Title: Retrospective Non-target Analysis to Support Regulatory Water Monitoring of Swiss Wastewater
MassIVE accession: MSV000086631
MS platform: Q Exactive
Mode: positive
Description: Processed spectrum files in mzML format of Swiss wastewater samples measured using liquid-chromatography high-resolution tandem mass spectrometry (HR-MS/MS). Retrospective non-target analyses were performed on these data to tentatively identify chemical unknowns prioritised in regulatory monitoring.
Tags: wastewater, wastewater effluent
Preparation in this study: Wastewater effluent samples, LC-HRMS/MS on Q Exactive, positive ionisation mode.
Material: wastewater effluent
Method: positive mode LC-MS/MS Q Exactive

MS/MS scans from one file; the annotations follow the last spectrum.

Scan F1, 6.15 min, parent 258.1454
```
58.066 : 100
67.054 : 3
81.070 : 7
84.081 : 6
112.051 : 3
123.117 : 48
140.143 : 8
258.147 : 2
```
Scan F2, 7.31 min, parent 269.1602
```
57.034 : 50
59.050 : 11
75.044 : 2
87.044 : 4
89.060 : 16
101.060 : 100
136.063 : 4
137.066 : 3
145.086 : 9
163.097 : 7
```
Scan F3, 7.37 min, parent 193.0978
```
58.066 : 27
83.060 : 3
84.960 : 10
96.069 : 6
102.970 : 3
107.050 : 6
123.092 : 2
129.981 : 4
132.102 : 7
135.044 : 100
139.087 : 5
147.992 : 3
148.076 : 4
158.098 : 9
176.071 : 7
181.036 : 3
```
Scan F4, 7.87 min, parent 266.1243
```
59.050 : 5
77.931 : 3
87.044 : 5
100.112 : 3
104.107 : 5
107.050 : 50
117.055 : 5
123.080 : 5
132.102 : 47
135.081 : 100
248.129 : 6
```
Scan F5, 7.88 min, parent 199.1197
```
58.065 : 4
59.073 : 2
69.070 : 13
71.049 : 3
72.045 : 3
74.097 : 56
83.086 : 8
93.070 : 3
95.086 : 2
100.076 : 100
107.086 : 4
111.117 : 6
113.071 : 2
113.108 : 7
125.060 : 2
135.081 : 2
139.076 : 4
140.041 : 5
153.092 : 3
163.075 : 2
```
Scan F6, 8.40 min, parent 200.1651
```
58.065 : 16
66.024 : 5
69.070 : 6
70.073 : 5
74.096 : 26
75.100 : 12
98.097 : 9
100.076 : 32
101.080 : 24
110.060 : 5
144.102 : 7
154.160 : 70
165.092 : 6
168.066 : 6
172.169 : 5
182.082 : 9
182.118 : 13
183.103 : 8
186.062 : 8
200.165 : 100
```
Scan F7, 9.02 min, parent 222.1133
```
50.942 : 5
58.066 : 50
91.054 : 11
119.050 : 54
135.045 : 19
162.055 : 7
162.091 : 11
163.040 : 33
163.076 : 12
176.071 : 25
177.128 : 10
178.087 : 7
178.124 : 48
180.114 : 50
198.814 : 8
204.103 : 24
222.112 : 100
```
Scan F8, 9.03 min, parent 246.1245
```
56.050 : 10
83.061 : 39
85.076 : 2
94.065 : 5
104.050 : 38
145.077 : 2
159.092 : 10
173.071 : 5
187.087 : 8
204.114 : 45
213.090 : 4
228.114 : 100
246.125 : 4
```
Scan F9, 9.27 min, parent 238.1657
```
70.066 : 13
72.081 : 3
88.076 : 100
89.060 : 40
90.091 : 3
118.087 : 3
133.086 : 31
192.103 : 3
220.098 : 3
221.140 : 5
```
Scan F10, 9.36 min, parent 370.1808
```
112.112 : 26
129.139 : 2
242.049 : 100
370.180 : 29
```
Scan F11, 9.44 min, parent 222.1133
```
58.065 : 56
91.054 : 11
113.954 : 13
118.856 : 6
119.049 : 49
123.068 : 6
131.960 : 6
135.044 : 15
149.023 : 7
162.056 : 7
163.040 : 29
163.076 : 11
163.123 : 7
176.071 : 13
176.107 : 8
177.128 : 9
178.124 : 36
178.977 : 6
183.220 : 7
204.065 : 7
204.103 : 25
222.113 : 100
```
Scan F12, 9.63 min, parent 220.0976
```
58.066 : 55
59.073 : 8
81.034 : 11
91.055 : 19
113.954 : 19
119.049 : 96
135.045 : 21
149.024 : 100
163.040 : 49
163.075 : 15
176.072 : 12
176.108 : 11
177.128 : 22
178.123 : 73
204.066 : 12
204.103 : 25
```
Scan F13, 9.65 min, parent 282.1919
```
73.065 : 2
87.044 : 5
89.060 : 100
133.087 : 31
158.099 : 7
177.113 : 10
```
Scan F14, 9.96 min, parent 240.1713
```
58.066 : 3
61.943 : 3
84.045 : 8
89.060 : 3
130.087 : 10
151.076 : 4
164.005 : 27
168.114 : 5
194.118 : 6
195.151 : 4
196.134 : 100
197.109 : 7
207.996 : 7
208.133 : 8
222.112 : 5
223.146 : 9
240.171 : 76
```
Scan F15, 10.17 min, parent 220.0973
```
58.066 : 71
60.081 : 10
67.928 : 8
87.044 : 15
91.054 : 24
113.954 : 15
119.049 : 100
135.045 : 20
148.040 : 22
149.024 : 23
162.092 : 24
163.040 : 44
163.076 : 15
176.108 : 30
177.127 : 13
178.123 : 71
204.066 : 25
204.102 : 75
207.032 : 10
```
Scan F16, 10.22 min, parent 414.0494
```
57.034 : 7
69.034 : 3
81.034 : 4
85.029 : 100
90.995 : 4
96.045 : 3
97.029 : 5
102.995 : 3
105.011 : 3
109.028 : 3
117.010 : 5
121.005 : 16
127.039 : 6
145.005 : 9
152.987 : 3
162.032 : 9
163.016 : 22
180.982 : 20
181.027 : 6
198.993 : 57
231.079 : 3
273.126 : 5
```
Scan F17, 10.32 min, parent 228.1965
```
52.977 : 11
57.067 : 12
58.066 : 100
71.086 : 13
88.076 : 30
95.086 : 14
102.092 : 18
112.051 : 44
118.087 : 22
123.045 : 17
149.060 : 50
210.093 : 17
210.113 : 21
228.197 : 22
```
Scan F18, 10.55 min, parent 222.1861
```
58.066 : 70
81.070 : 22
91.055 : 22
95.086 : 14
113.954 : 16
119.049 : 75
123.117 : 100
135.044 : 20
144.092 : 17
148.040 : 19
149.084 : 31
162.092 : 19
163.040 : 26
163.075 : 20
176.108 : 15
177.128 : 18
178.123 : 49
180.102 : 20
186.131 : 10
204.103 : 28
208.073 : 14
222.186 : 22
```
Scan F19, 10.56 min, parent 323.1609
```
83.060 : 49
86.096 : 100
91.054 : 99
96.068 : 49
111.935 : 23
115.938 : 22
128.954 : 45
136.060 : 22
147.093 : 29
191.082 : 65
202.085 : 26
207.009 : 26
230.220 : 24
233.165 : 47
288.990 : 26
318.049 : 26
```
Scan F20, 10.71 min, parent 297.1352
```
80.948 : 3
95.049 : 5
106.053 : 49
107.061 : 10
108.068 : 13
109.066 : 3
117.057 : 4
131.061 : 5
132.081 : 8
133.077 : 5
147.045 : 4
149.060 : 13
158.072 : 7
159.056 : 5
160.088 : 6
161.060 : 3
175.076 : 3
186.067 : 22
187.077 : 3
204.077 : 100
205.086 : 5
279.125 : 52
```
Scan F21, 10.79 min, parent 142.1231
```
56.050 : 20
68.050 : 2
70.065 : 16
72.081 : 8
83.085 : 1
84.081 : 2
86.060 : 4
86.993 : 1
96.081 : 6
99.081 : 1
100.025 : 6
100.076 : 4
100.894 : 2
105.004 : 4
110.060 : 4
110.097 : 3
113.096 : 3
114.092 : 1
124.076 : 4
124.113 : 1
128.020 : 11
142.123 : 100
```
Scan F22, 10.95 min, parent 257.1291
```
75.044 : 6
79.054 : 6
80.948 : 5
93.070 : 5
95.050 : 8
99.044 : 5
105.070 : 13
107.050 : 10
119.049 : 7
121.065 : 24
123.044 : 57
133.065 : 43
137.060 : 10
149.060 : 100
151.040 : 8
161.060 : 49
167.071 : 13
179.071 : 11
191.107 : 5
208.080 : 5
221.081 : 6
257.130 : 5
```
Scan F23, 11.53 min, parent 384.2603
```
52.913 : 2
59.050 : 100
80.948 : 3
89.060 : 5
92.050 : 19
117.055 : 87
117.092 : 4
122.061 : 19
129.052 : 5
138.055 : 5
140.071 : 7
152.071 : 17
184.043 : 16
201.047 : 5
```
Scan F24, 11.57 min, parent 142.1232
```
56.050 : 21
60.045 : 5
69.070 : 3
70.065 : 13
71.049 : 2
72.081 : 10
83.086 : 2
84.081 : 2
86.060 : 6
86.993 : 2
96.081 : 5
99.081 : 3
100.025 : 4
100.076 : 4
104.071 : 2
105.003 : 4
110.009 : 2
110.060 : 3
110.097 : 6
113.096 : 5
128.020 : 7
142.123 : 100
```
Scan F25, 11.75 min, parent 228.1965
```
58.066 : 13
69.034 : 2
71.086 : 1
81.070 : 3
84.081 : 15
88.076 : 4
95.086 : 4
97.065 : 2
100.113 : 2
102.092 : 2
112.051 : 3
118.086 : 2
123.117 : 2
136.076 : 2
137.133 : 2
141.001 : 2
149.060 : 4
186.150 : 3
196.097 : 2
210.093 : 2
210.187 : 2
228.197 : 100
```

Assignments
F1 (258.1454): C11H20N3O4+ fits the precursor and fragments; [M+H]+ of C11H19N3O4. Structure not assigned.
Peak formulas, by exact mass: 58.066 C3H8N+ | 81.070 C6H9+ | 84.081 C5H10N+ | 123.117 C9H15+ | 140.143 C9H18N+ | 258.147 C11H20N3O4+ (precursor)
F2 (269.1602): Ion C11H25O7+, likely [M+H]+ of C11H24O7; structure open.
Peak formulas, by exact mass: 57.034 C3H5O+ | 59.050 C3H7O+ | 89.060 C4H9O2+ | 101.060 C5H9O2+ | 145.086 C7H13O3+ | 163.097 C7H15O4+
Ranked candidates for C11H24O7 [M+H]+: 0.21 1,3-bis[2-(2-hydroxyethoxy)ethoxy]propan-2-ol, OCCOCCOCC(O)COCCOCCO | 0.09 2-[2-[2,3-bis(2-hydroxyethoxy)propoxy]ethoxy]ethanol, OCCOCCOCC(COCCO)OCCO | 0.07 2-[2-[1,3-bis(2-hydroxyethoxy)propan-2-yloxy]ethoxy]ethanol, OCCOCCOC(COCCO)COCCO | 0.03 OCCOCCOCC(CO)OCCOCCO (in silico) | 0.60 other
F3 (193.0978): Ion formula C10H13N2O2+; adduct and structure open.
Peak formulas, by exact mass: 58.066 C3H8N+ | 107.050 C7H7O+ | 135.044 C8H7O2+ | 139.087 C7H11N2O+ | 176.071 C10H10NO2+
F4 (266.1243): Level 4: C10H20NO7+.
Peak formulas, by exact mass: 59.050 C3H7O+ | 87.044 C4H7O2+ | 107.050 C7H7O+ | 117.055 C5H9O3+ | 135.081 C9H11O+
F5 (199.1197): Ion C8H15N4O2+, likely [M+H]+ of C8H14N4O2; structure open.
Peak formulas, by exact mass: 69.070 C5H9+ | 74.097 C4H12N+ | 83.086 C6H11+ | 100.076 C5H10NO+ | 113.108 C6H13N2+
F6 (200.1651): Ion C11H22NO2+, likely [M+H]+ of C11H21NO2; structure open. Class: Carboxylic acids and derivatives.
Peak formulas, by exact mass: 58.065 C3H8N+ | 69.070 C5H9+ | 74.096 C4H12N+ | 98.097 C6H12N+ | 100.076 C5H10NO+ | 110.060 C6H8NO+ | 144.102 C7H14NO2+ | 154.160 C10H20N+ | 200.165 C11H22NO2+ (precursor)
F7 (222.1133): Ion formula C12H16NO3+; adduct and structure open.
Peak formulas, by exact mass: 58.066 C3H8N+ | 91.054 C7H7+ | 119.050 C8H7O+ | 135.045 C8H7O2+ | 162.055 C9H8NO2+ | 162.091 C10H12NO+ | 163.040 C9H7O3+ | 163.076 C10H11O2+ | 176.071 C10H10NO2+ | 178.087 C10H12NO2+ | 178.124 C11H16NO+ | 204.103 C12H14NO2+ | 222.112 C12H16NO3+ (precursor)
F8 (246.1245): C13H15N3O2, seen as [M+H]+. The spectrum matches 4-Acetamidoantipyrine, CC(=O)Nc1c(C)n(C)n(-c2ccccc2)c1=O (MSI level 2). Compound class: Organoheterocyclic compounds / Azoles.
Peak formulas, by exact mass: 56.050 C3H6N+ | 83.061 C4H7N2+ | 85.076 C4H9N2+ | 94.065 C6H8N+ | 104.050 C7H6N+ | 145.077 C9H9N2+ | 159.092 C10H11N2+ | 173.071 C10H9N2O+ | 187.087 C11H11N2O+ from *c1c(C)n(C)n(-c2ccccc2)c1=O | 204.114 C11H14N3O+ | 228.114 C13H14N3O+ | 246.125 C13H16N3O2+ (precursor)
F9 (238.1657): Ion formula C10H24NO5+; adduct and structure open.
Peak formulas, by exact mass: 70.066 C4H8N+ | 88.076 C4H10NO+ | 89.060 C4H9O2+ | 133.086 C6H13O3+ | 221.140 C10H21O5+
F10 (370.1808): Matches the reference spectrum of Amisulpride. Formula C17H27N3O4S, ion [M+H]+, structure CCN1CCCC1CNC(=O)c1cc(S(=O)(=O)CC)c(N)cc1OC. (Benzenoids > Benzene and substituted derivatives).
Peak formulas, by exact mass: 112.112 C7H14N+ from *CC1CCCN1CC | 129.139 C7H17N2+ from *NCC1CCCN1CC | 242.049 C10H12NO4S+ from *C(=O)c1cc(S(=O)(=O)CC)c(N)cc1OC | 370.180 C17H28N3O4S+ (precursor)
F11 (222.1133): Ion formula C12H16NO3+; adduct and structure open.
Peak formulas, by exact mass: 58.065 C3H8N+ | 91.054 C7H7+ | 119.049 C8H7O+ | 123.068 C7H9NO+• | 135.044 C8H7O2+ | 149.023 C8H5O3+ | 162.056 C9H8NO2+ | 163.040 C9H7O3+ | 163.076 C10H11O2+ | 176.071 C10H10NO2+ | 176.107 C11H14NO+ | 178.124 C11H16NO+ | 204.103 C12H14NO2+ | 222.113 C12H16NO3+ (precursor)
F12 (220.0976): Ion formula C12H14NO3+; adduct and structure open.
Peak formulas, by exact mass: 58.066 C3H8N+ | 81.034 C5H5O+ | 91.055 C7H7+ | 119.049 C8H7O+ | 135.045 C8H7O2+ | 149.024 C8H5O3+ | 163.040 C9H7O3+ | 163.075 C10H11O2+ | 176.072 C10H10NO2+ | 176.108 C11H14NO+ | 204.066 C11H10NO3+
F13 (282.1919): Ion formula C12H28NO6+; adduct and structure open. Class: Organooxygen compounds.
Peak formulas, by exact mass: 87.044 C4H7O2+ | 89.060 C4H9O2+ | 133.087 C6H13O3+ | 177.113 C8H17O4+
F14 (240.1713): Ion formula C12H22N3O2+; adduct and structure open.
Peak formulas, by exact mass: 84.045 C4H6NO+ | 130.087 C6H12NO2+ | 151.076 C9H11O2+ | 168.114 C8H14N3O+ | 194.118 C11H16NO2+ | 195.151 C11H19N2O+ | 196.134 C11H18NO2+ | 240.171 C12H22N3O2+ (precursor)
F15 (220.0973): Ion formula C12H14NO3+; adduct and structure open.
Peak formulas, by exact mass: 58.066 C3H8N+ | 87.044 C4H7O2+ | 91.054 C7H7+ | 119.049 C8H7O+ | 135.045 C8H7O2+ | 148.040 C8H6NO2+ | 149.024 C8H5O3+ | 162.092 C10H12NO+ | 163.040 C9H7O3+ | 163.076 C10H11O2+ | 176.108 C11H14NO+ | 204.066 C11H10NO3+
F16 (414.0494): Tentative: Sucralose (C12H19Cl3O8, [M+NH4]+), OCC1OC(OC2(CCl)OC(CCl)C(O)C2O)C(O)C(O)C1Cl, or a close isomer. (Organic oxygen compounds / Organooxygen compounds).
Peak formulas, by exact mass: 85.029 C4H5O2+ | 121.005 C4H6ClO2+ | 127.039 C6H7O3+ | 145.005 C6H6ClO2+ | 162.032 C6H9ClNO2+ | 163.016 C6H8ClO3+ | 180.982 C6H7Cl2O2+ | 198.993 C6H9Cl2O3+
F17 (228.1965): Ion formula C13H26NO2+; adduct and structure open.
Peak formulas, by exact mass: 58.066 C3H8N+ | 71.086 C5H11+ | 88.076 C4H10NO+ | 95.086 C7H11+ | 102.092 C5H12NO+ | 118.087 C5H12NO2+ | 228.197 C13H26NO2+ (precursor)
F18 (222.1861): Ion formula C14H24NO+; adduct and structure open.
Peak formulas, by exact mass: 58.066 C3H8N+ | 81.070 C6H9+ | 91.055 C7H7+ | 95.086 C7H11+ | 119.049 C8H7O+ | 123.117 C9H15+ | 177.128 C12H17O+ | 178.123 C11H16NO+ | 222.186 C14H24NO+ (precursor)
F19 (323.1609): Ion C16H23N2O5+, likely [M+H]+ of C16H22N2O5; structure open.
Peak formulas, by exact mass: 83.060 C4H7N2+ | 86.096 C5H12N+ | 91.054 C7H7+ | 136.060 C4H10NO4+ | 191.082 C10H11N2O2+ | 233.165 C14H21N2O+
F20 (297.1352): Formula C16H16N4O2 ([M+H]+), rings plus double bonds: 11. No structure assigned.
Peak formulas, by exact mass: 95.049 C6H7O+ | 106.053 C6H6N2+• | 107.061 C6H7N2+ | 108.068 C6H8N2+• | 131.061 C8H7N2+ | 132.081 C9H10N+ | 133.077 C8H9N2+ | 149.060 C9H9O2+ | 158.072 C9H8N3+ | 159.056 C9H7N2O+ | 160.088 C9H10N3+ | 186.067 C10H8N3O+ | 204.077 C10H10N3O2+ | 279.125 C16H15N4O+
F21 (142.1231): Ion formula C8H16NO+; adduct and structure open.
Peak formulas, by exact mass: 56.050 C3H6N+ | 68.050 C4H6N+ | 70.065 C4H8N+ | 72.081 C4H10N+ | 83.085 C6H11+ | 84.081 C5H10N+ | 86.060 C4H8NO+ | 96.081 C6H10N+ | 99.081 C6H11O+ | 100.076 C5H10NO+ | 110.097 C7H12N+ | 113.096 C7H13O+ | 114.092 C6H12NO+ | 124.113 C8H14N+ | 142.123 C8H16NO+ (precursor)
F22 (257.1291): Ion formula C15H17N2O2+; adduct and structure open.
Peak formulas, by exact mass: 75.044 C3H7O2+ | 79.054 C6H7+ | 93.070 C7H9+ | 95.050 C6H7O+ | 99.044 C5H7O2+ | 105.070 C8H9+ | 107.050 C7H7O+ | 119.049 C8H7O+ | 121.065 C8H9O+ | 123.044 C7H7O2+ | 133.065 C9H9O+ | 137.060 C8H9O2+ | 149.060 C9H9O2+ | 161.060 C10H9O2+ | 191.107 C12H15O2+ | 257.130 C15H17N2O2+ (precursor)
F23 (384.2603): Ion C17H38NO8+, likely [M+NH4]+ of C17H34O8; structure open.
Peak formulas, by exact mass: 59.050 C3H7O+ | 89.060 C4H9O2+ | 117.055 C5H9O3+ | 152.071 C8H10NO2+
F24 (142.1232): Ion formula C8H16NO+; adduct and structure open.
Peak formulas, by exact mass: 56.050 C3H6N+ | 60.045 C2H6NO+ | 69.070 C5H9+ | 70.065 C4H8N+ | 71.049 C4H7O+ | 72.081 C4H10N+ | 83.086 C6H11+ | 84.081 C5H10N+ | 86.060 C4H8NO+ | 96.081 C6H10N+ | 99.081 C6H11O+ | 100.076 C5H10NO+ | 110.097 C7H12N+ | 113.096 C7H13O+ | 142.123 C8H16NO+ (precursor)
F25 (228.1965): Ion C13H26NO2+, likely [M+H]+ of C13H25NO2; structure open.
Peak formulas, by exact mass: 58.066 C3H8N+ | 69.034 C4H5O+ | 71.086 C5H11+ | 81.070 C6H9+ | 84.081 C5H10N+ | 88.076 C4H10NO+ | 95.086 C7H11+ | 97.065 C6H9O+ | 100.113 C6H14N+ | 102.092 C5H12NO+ | 118.086 C5H12NO2+ | 123.117 C9H15+ | 137.133 C10H17+ | 186.150 C10H20NO2+ | 210.187 C13H24NO+ | 228.197 C13H26NO2+ (precursor)
